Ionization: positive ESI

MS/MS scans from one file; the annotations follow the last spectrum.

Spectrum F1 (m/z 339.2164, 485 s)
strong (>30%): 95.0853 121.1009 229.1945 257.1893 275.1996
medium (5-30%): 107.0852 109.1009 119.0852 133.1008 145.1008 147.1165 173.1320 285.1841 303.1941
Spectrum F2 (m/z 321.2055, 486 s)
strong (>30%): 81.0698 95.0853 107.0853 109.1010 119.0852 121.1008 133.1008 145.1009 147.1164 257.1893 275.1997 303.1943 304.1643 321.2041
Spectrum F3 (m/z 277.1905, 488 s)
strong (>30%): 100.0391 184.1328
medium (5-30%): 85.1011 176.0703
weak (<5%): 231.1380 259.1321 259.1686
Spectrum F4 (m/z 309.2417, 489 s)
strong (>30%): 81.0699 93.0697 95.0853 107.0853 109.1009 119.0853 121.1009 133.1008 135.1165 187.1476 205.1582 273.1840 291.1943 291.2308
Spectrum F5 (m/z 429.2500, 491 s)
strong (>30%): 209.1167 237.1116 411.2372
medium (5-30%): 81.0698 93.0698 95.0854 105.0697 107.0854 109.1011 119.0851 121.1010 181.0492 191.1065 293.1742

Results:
F1 (339.2164): C19H31O5+; most likely C19H30O5 as [M+H]+. No structure assigned.
Annotated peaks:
95.0853 C7H11+
107.0852 C8H11+
109.1009 C8H13+
119.0852 C9H11+
147.1165 C11H15+
173.1320 C13H17+
229.1945 C17H25+
257.1893 C18H25O+ (CH6O4 lost)
275.1996 C18H27O2+ (CH2O2 + H2O lost)
285.1841 C19H25O2+ (3 H2O lost)
303.1941 C19H27O3+ (2 H2O lost)
F2 (321.2055): Ion formula C19H29O4+; adduct and structure open. Estimated probability 1.00.
Annotated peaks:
81.0698 C6H9+
95.0853 C7H11+
107.0853 C8H11+
109.1010 C8H13+
119.0852 C9H11+
147.1164 C11H15+
257.1893 C18H25O+ (CH2O2 + H2O lost)
275.1997 C18H27O2+ (CH2O2 lost)
303.1943 C19H27O3+ (H2O lost)
321.2041 C19H29O4+ (precursor)
F3 (277.1905): C16H25N2O2+; most likely C16H24N2O2 as [M+H]+. No structure assigned. Likely class: Benzene and substituted derivatives. Estimated probability 0.99.
Annotated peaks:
85.1011 C6H13+
100.0391 C4H6NO2+
176.0703 C10H10NO2+
184.1328 C10H18NO2+ (C6H7N lost)
Possible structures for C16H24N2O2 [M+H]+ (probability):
N-hexyl-N'-phenylbutanediamide, CCCCCCNC(=O)CCC(=O)Nc1ccccc1: 0.33
other: 0.67
F4 (309.2417): Ion formula C19H33O3+; adduct and structure open. Estimated probability 0.99.
Annotated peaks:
81.0699 C6H9+
93.0697 C7H9+
95.0853 C7H11+
107.0853 C8H11+
109.1009 C8H13+
119.0853 C9H11+
135.1165 C10H15+
205.1582 C14H21O+
291.2308 C19H31O2+ (H2O lost)
F5 (429.2500): C22H37O8+; most likely C22H36O8 as [M+H]+. No structure assigned.
Annotated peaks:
81.0698 C6H9+
93.0698 C7H9+
95.0854 C7H11+
105.0697 C8H9+
107.0854 C8H11+
109.1011 C8H13+
119.0851 C9H11+
181.0492 C9H9O4+
191.1065 C12H15O2+
209.1167 C12H17O3+
237.1116 C13H17O4+
293.1742 C17H25O4+
411.2372 C22H35O7+ (H2O lost)
